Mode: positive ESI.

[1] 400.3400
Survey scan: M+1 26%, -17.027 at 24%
305.2825 ... 10000 "C21H37O+ (C2H9NO3 lost)" / 323.2930 ... 8052 "C21H39O2+ (C2H7NO2 lost)" / 121.1016 ... 2949 / 324.2944 ... 2671 / 133.1005 ... 2627 "C10H13+" / 119.0865 ... 2595 "C9H11+" / 109.1005 ... 2206 "C8H13+" / 306.2840 ... 2195 / 107.0863 ... 1886 "C8H11+" / 123.0823 ... 1704 / 137.0968 ... 1554 "C9H13O+" / 135.1163 ... 1487 / 287.2731 ... 1423 "C21H35+" / 147.1182 ... 1418 / 105.0704 ... 1387 "C8H9+" / 113.0601 ... 1078 "C6H9O2+" / 123.1179 ... 806 / 161.1286 ... 671
Result: Likely formula C23H42O4 ([M+NH4]+, ion C23H46NO4+). Eluted at 2.8 min. Collision energy 20.

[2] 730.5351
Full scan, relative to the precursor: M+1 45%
184.0728 ... 10000 "C5H15NO4P+" / 730.5359 ... 1641 "C40H77NO8P+ precursor" / 185.0778 ... 639
Result: Likely formula C40H76NO8P ([M+H]+, ion C40H77NO8P+). Class: Glycerophospholipids. Eluted at 3.8 min. Collision energy 20.

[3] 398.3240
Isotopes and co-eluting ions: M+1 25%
121.1013 ... 10000 / 109.1016 ... 8774 "C8H13+" / 321.2770 ... 8179 "C21H37O2+ (C2H7NO2 lost)" / 303.2655 ... 7104 / 133.1015 ... 6816 "C10H13+" / 107.0858 ... 6777 "C8H11+" / 105.0699 ... 6221 "C8H9+" / 119.0857 ... 6118 "C9H11+" / 135.1163 ... 5942 / 145.1010 ... 5269 "C11H13+" / 131.0857 ... 5190 "C10H11+" / 113.0597 ... 5137 "C6H9O2+" / 147.1171 ... 3765 "C11H15+" / 123.1164 ... 3682 / 123.0808 ... 3411 "C8H11O+" / 285.2566 ... 3252 "C21H33+" / 159.1164 ... 3188 "C12H15+" / 173.1322 ... 2898 "C13H17+"
Result: Likely formula C23H40O4 ([M+NH4]+, ion C23H44NO4+). Eluted at 2.5 min. Collision energy 20.

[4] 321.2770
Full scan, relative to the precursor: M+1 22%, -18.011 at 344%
109.1018 ... 10000 "C8H13+" / 113.0599 ... 9565 "C6H9O2+" / 107.0854 ... 8623 "C8H11+" / 121.1023 ... 7095 / 135.1165 ... 5942 / 119.0877 ... 5767 / 123.1172 ... 4321 / 133.0975 ... 4299 / 105.0691 ... 3933 "C8H9+" / 131.0854 ... 3757 "C10H11+" / 147.1175 ... 2678 "C11H15+" / 145.1023 ... 2603 "C11H13+" / 121.0860 ... 2050 / 149.1308 ... 1887 / 117.0711 ... 1448 / 159.1089 ... 1385 / 137.0991 ... 1293 / 159.1199 ... 1188
Result: Ion formula C21H37O2+; adduct and structure open. Eluted at 2.5 min. Collision energy 20.

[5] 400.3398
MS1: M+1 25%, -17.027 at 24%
305.2824 ... 10000 "C21H37O+ (C2H9NO3 lost)" / 323.2939 ... 9238 "C21H39O2+ (C2H7NO2 lost)" / 324.2899 ... 3843 "C20H38NO2+ (C3H8O2 lost)" / 121.1016 ... 3420 / 109.1023 ... 3403 / 119.0846 ... 2722 "C9H11+" / 133.1010 ... 2537 "C10H13+" / 137.0973 ... 2228 / 107.0849 ... 2100 "C8H11+" / 306.2892 ... 2068 / 105.0700 ... 2057 "C8H9+" / 135.1198 ... 1558 / 113.0607 ... 1389 "C6H9O2+" / 147.1160 ... 1334 "C11H15+" / 123.0807 ... 1326 "C8H11O+" / 123.1178 ... 1263 / 287.2706 ... 1257 / 119.0908 ... 1131
Result: Ion formula C23H46NO4+; adduct and structure open. Eluted at 2.8 min. Collision energy 20.

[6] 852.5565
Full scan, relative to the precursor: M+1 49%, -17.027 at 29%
575.5015 ... 10000 "C37H67O4+" / 576.5034 ... 4639
Result: [M+NH4]+ of PI 34:2, C43H79O13P (rule-based lipid annotation). Only the total of carbons and double bonds is known. Eluted at 3.8 min. Collision energy 20.

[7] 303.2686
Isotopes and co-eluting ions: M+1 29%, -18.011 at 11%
105.0695 ... 10000 "C8H9+" / 121.1009 ... 7661 / 119.0861 ... 7505 "C9H11+" / 107.0859 ... 7329 "C8H11+" / 131.0852 ... 6597 "C10H11+" / 133.1022 ... 6465 "C10H13+" / 109.1006 ... 6274 "C8H13+" / 145.1002 ... 5244 "C11H13+" / 123.0815 ... 4077 "C8H11O+" / 117.0686 ... 4043 / 147.1170 ... 3342 "C11H15+" / 135.1164 ... 3096 / 137.0964 ... 2554 "C9H13O+" / 121.0661 ... 2532 / 173.1326 ... 2220 "C13H17+" / 159.1171 ... 2197 "C12H15+" / 303.2650 ... 2107 "C21H35O+ precursor" / 149.1337 ... 1580
Result: Ion formula C21H35O+; adduct and structure open. Co-elutes with scan 3, which gives this ion as a fragment: possibly formed in the source. Eluted at 2.5 min. Collision energy 20.

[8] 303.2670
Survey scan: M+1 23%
105.0696 ... 10000 "C8H9+" / 119.0850 ... 9590 "C9H11+" / 121.1015 ... 8018 / 109.1011 ... 7632 "C8H13+" / 107.0858 ... 7427 "C8H11+" / 131.0848 ... 6309 "C10H11+" / 133.1005 ... 6196 "C10H13+" / 145.1009 ... 5293 "C11H13+" / 135.1162 ... 5024 / 123.0813 ... 4661 "C8H11O+" / 147.1166 ... 3137 "C11H15+" / 117.0693 ... 2998 "C9H9+" / 123.1181 ... 2272 / 173.1336 ... 2202 "C13H17+" / 137.0974 ... 2032 / 159.1169 ... 1882 "C12H15+" / 135.0800 ... 1853 "C9H11O+" / 111.1153 ... 1779
Result: Ion formula C21H35O+; adduct and structure open. Possibly an in-source product of scan 3. Eluted at 2.5 min. Collision energy 20.

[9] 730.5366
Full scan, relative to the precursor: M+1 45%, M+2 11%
184.0734 ... 10000 "C5H15NO4P+" / 730.5324 ... 1326 "C40H77NO8P+ precursor" / 185.0774 ... 667
Result: Ion formula C40H77NO8P+; adduct and structure open. Class: Glycerophospholipids. Eluted at 3.8 min. Collision energy 20.

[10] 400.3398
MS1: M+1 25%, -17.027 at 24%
305.2819 ... 10000 "C21H37O+ (C2H9NO3 lost)" / 323.2932 ... 8687 "C21H39O2+ (C2H7NO2 lost)" / 121.1013 ... 4265 / 109.1020 ... 3733 "C8H13+" / 119.0872 ... 3730 / 133.1013 ... 3284 "C10H13+" / 137.0947 ... 2593 / 135.1122 ... 2426 / 107.0857 ... 2346 "C8H11+" / 306.2879 ... 2222 / 324.3003 ... 2111 / 105.0709 ... 2106 "C8H9+" / 123.0816 ... 1842 / 147.1142 ... 1754 / 123.1161 ... 1473 / 135.1193 ... 1467 / 287.2712 ... 1346 / 113.0606 ... 1339 "C6H9O2+"
Result: Likely formula C23H42O4 ([M+NH4]+, ion C23H46NO4+). Eluted at 2.8 min. Collision energy 20.

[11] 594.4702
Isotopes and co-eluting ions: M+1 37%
397.3828 ... 10000 "C29H49+" / 398.3800 ... 4272 "C28H48N+" / 398.4026 ... 1995 / 147.1183 ... 1613 / 161.1344 ... 1078 / 175.1505 ... 1030 / 111.1197 ... 982 / 135.1181 ... 877 / 123.1192 ... 795 / 201.1725 ... 724 / 149.1336 ... 693 / 121.1030 ... 673 / 243.2182 ... 641 / 261.2469 ... 605 / 161.1281 ... 586 / 136.1199 ... 546 / 105.0632 ... 530 / 109.1054 ... 520
Result: Ion formula C35H64NO6+; adduct and structure open. Class: Steroids and steroid derivatives. Eluted at 3.5 min. Collision energy 20.

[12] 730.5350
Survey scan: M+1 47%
184.0738 ... 10000 "C5H15NO4P+" / 730.5360 ... 1868 "C40H77NO8P+ precursor"
Result: [M+H]+ of PC 32:2, C40H76NO8P (rule-based lipid annotation). Eluted at 3.8 min. Collision energy 20.

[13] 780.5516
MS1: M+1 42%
184.0736 ... 10000 "C5H15NO4P+" / 780.5455 ... 1680 "C44H79NO8P+ precursor"
Result: Likely formula C44H78NO8P ([M+H]+, ion C44H79NO8P+). Class: Glycerophospholipids. Eluted at 3.8 min. Collision energy 20.

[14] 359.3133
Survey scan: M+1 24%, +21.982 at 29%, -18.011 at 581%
109.1013 ... 10000 "C8H13+" / 123.1177 ... 3533 / 111.1161 ... 2751 "C8H15+" / 281.2825 ... 571 "C19H37O+ (C2H6O3 lost)" / 137.1343 ... 563 / 110.1033 ... 555 / 103.0405 ... 469
Result: Likely formula C21H42O4 ([M+H]+, ion C21H43O4+). Class: Fatty Acyls. Eluted at 2.7 min. Collision energy 20.
Structure candidates for C21H42O4 [M+H]+, most likely first: CCCCCCCCCCCCCCCC(O)CC(O)COC(C)=O (in silico), p=0.13 | 1-O-(2R-methoxy-4Z-heptadecenyl)-glycerol, CCCCCCCCCCCCC=CCC(COCC(O)CO)OC, p=0.03 | none of these, p=0.84

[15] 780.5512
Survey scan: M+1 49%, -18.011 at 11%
184.0731 ... 10000 "C5H15NO4P+" / 780.5482 ... 1670 "C44H79NO8P+ precursor" / 185.0775 ... 561
Result: Likely formula C44H78NO8P ([M+H]+, ion C44H79NO8P+). Class: Glycerophospholipids. Eluted at 3.8 min. Collision energy 20.

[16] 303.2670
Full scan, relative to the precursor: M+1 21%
105.0702 ... 10000 "C8H9+" / 121.1005 ... 8237 / 107.0855 ... 8071 "C8H11+" / 119.0866 ... 7861 "C9H11+" / 131.0863 ... 7446 "C10H11+" / 133.1019 ... 6123 "C10H13+" / 109.1016 ... 5869 "C8H13+" / 145.1021 ... 4194 "C11H13+" / 117.0698 ... 3965 "C9H9+" / 123.0810 ... 3894 "C8H11O+" / 135.1168 ... 3530 / 159.1169 ... 2903 "C12H15+" / 147.1172 ... 2866 "C11H15+" / 161.1332 ... 2408 "C12H17+" / 137.0959 ... 2084 "C9H13O+" / 303.2671 ... 1897 "C21H35O+ precursor" / 173.1330 ... 1785 "C13H17+" / 109.0643 ... 1707 "C7H9O+"
Result: Ion formula C21H35O+; adduct and structure open. Eluted at 2.5 min. Collision energy 20.

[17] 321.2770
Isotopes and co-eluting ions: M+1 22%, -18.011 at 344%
109.1014 ... 10000 "C8H13+" / 113.0592 ... 8457 "C6H9O2+" / 107.0842 ... 8052 / 105.0710 ... 7412 "C8H9+" / 121.1007 ... 7070 / 119.0845 ... 6694 "C9H11+" / 135.1162 ... 4233 / 131.0854 ... 3840 "C10H11+" / 133.1001 ... 3733 "C10H13+" / 123.1156 ... 3132 / 145.1033 ... 2542 / 149.1322 ... 2456 "C11H17+" / 110.1050 ... 2310 / 117.0708 ... 1797 "C9H9+" / 123.0731 ... 1761 / 161.1314 ... 1475 "C12H17+" / 147.1164 ... 1362 "C11H15+" / 163.1454 ... 1088
Result: Ion formula C21H37O2+; adduct and structure open. Eluted at 2.5 min. Collision energy 20.

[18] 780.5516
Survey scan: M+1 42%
184.0746 ... 10000 "C12H10NO+" / 780.5562 ... 1632 "C44H79NO8P+ precursor" / 124.9976 ... 523
Result: Lipid: PC 36:5 (C44H78NO8P, [M+H]+). Eluted at 3.8 min. Collision energy 20.

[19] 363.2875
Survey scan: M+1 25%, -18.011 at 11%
121.1007 ... 10000 / 105.0694 ... 4739 "C8H9+" / 131.0847 ... 4580 "C10H11+" / 109.1010 ... 4265 "C8H13+" / 107.0854 ... 4126 "C8H11+" / 145.0992 ... 3452 / 119.0848 ... 3149 "C9H11+" / 135.1169 ... 2974 / 133.1020 ... 2866 "C10H13+" / 159.1163 ... 2457 "C12H15+" / 117.0696 ... 2410 "C9H9+" / 173.1311 ... 1772 / 285.2543 ... 1644 / 147.1156 ... 1514 / 122.1048 ... 1224 / 135.0806 ... 1102 "C9H11O+" / 123.0782 ... 1011 / 149.1323 ... 932 "C11H17+"
Result: Best ion formula, uncertain: C23H39O3+. Eluted at 2.5 min. Collision energy 20.

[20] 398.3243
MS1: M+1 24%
121.1003 ... 10000 / 109.1001 ... 9697 / 107.0859 ... 7041 "C8H11+" / 321.2785 ... 6919 "C21H37O2+ (C2H7NO2 lost)" / 105.0691 ... 6743 "C8H9+" / 135.1169 ... 6523 / 119.0853 ... 6152 "C9H11+" / 133.1007 ... 5840 "C10H13+" / 131.0853 ... 4875 "C10H11+" / 303.2659 ... 4795 / 113.0598 ... 4639 "C6H9O2+" / 123.1162 ... 4443 / 145.1004 ... 3330 "C11H13+" / 285.2544 ... 3296 / 147.1172 ... 2952 "C11H15+" / 161.1316 ... 2507 "C12H17+" / 173.1327 ... 2201 "C13H17+" / 123.0797 ... 2192 "C8H11O+"
Result: Likely formula C23H40O4 ([M+NH4]+, ion C23H44NO4+). Eluted at 2.5 min. Collision energy 20.

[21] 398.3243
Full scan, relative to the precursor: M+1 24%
121.1004 ... 10000 / 321.2762 ... 8213 / 109.1005 ... 7617 "C8H13+" / 107.0850 ... 6626 "C8H11+" / 133.1007 ... 5830 "C10H13+" / 119.0856 ... 5400 "C9H11+" / 105.0699 ... 5371 "C8H9+" / 303.2643 ... 5371 / 135.1169 ... 5112 / 113.0600 ... 4534 "C6H9O2+" / 131.0849 ... 4382 "C10H11+" / 145.1002 ... 3628 "C11H13+" / 123.0812 ... 2905 "C8H11O+" / 285.2538 ... 2830 / 123.1159 ... 2791 / 147.1175 ... 2712 "C11H15+" / 137.0945 ... 2668 / 159.1166 ... 2590 "C12H15+"
Result: Likely formula C23H40O4 ([M+NH4]+, ion C23H44NO4+). Eluted at 2.5 min. Collision energy 20.

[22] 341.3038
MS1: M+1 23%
109.1013 ... 10000 "C8H13+" / 123.1162 ... 2286 / 110.1063 ... 1747 / 111.1160 ... 1385 "C8H15+" / 137.1369 ... 740
Result: Ion formula C21H41O3+; adduct and structure open. Another ion of the same compound would help confirm this. Eluted at 2.8 min. Collision energy 20.

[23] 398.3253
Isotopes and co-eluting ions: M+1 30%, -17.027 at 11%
121.1004 ... 10000 / 321.2769 ... 7783 "C21H37O2+ (C2H7NO2 lost)" / 109.1010 ... 7705 "C8H13+" / 119.0851 ... 6890 "C9H11+" / 107.0845 ... 6436 "C8H11+" / 303.2667 ... 6172 "C21H35O+ (C2H9NO3 lost)" / 133.1000 ... 6030 / 135.1165 ... 5649 / 105.0693 ... 5210 "C8H9+" / 145.1002 ... 4915 "C11H13+" / 113.0593 ... 4868 "C6H9O2+" / 131.0857 ... 4590 "C10H11+" / 123.1168 ... 3667 / 123.0798 ... 3599 "C8H11O+" / 147.1159 ... 3582 "C11H15+" / 159.1171 ... 3149 "C12H15+" / 285.2564 ... 2905 "C21H33+" / 173.1321 ... 2634 "C13H17+"
Result: Likely formula C23H40O4 ([M+NH4]+, ion C23H44NO4+). Eluted at 2.5 min. Collision energy 20.

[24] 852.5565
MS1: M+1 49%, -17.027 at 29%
575.5028 ... 10000 "C37H67O4+" / 576.5052 ... 4595 / 577.5069 ... 872
Result: [M+NH4]+ of PI 34:2, C43H79O13P (rule-based lipid annotation). Sum composition; the individual chains are not resolved. Eluted at 3.8 min. Collision energy 20.

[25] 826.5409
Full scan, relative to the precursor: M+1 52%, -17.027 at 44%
549.4970 ... 10000 "C32H70O4P+" / 549.4639 ... 5142 / 550.4885 ... 3713 / 550.4410 ... 895 / 551.5093 ... 783 / 549.6213 ... 406
Result: Likely formula C41H77O13P ([M+NH4]+, ion C41H81NO13P+). Class: Glycerophospholipids. Eluted at 3.7 min. Collision energy 20.

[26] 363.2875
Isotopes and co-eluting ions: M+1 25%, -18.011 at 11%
121.1009 ... 10000 / 109.1004 ... 5488 "C8H13+" / 107.0856 ... 4695 "C8H11+" / 135.1167 ... 4592 / 105.0704 ... 4585 "C8H9+" / 131.0858 ... 3445 "C10H11+" / 119.0860 ... 3264 "C9H11+" / 133.1014 ... 3140 "C10H13+" / 145.0999 ... 2749 / 117.0710 ... 2119 / 147.1169 ... 1665 "C11H15+" / 159.1170 ... 1605 "C12H15+" / 149.1333 ... 1351 "C11H17+" / 123.0788 ... 1290 / 123.1176 ... 1075 / 163.1487 ... 992 "C12H19+" / 285.2565 ... 944 "C21H33+ (C2H6O3 lost)" / 121.0664 ... 891
Result: Best ion formula, uncertain: C23H39O3+. Eluted at 2.5 min. Collision energy 20.

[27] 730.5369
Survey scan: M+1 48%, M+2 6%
184.0724 ... 10000 "C5H15NO4P+" / 730.5312 ... 2141 "C40H77NO8P+ precursor"
Result: [M+H]+ of PC 32:2, C40H76NO8P (rule-based lipid annotation). Eluted at 3.9 min. Collision energy 20.

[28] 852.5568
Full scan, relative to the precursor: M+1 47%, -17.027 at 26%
575.5013 ... 10000 "C37H67O4+" / 576.5046 ... 3870 / 577.5153 ... 933 "C37H69O4+" / 575.3840 ... 404
Result: PI 34:2, C43H79O13P, [M+NH4]+; phosphatidylinositol by its class-specific fragments. Sum composition; the individual chains are not resolved. Eluted at 3.8 min. Collision energy 20.

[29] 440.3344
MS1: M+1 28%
109.1003 ... 10000 "C8H13+" / 121.1005 ... 10000 / 135.1169 ... 6309 / 303.2679 ... 6035 "C21H35O+" / 107.0856 ... 6030 "C8H11+" / 119.0838 ... 5435 / 133.1018 ... 5024 "C10H13+" / 105.0695 ... 4663 "C8H9+" / 161.1325 ... 4224 "C12H17+" / 285.2560 ... 3662 / 145.1031 ... 2974 / 147.1172 ... 2859 "C11H15+" / 287.2715 ... 2717 "C21H35+" / 123.1188 ... 2651 / 131.0864 ... 2578 "C10H11+" / 123.0799 ... 2434 "C8H11O+" / 304.2696 ... 2216 / 173.1344 ... 2139
Result: Likely formula C25H42O5 ([M+NH4]+, ion C25H46NO5+). Eluted at 2.7 min. Collision energy 20.
Structure candidates for C25H42O5 [M+NH4]+, most likely first: CCCCCC=CCC=CCCCCCCCC(=O)CC(COC(C)=O)OC(C)=O, p=0.07 | CCCCCCCC=CCCCCCCCC=C1CC(CO)(COC(C)=O)OC1=O, p=0.05 | none of these, p=0.88

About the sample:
Listed for the study as a whole: Oryza sativa, blank sample, Lactuca sativa var. capitata, Allium cepa
Mass spectrometer: Waters Xevo G2 Q-Tof
Sample: organism: Persea americana; tissue: fruit storage parenchyma(fruit flesh)
Data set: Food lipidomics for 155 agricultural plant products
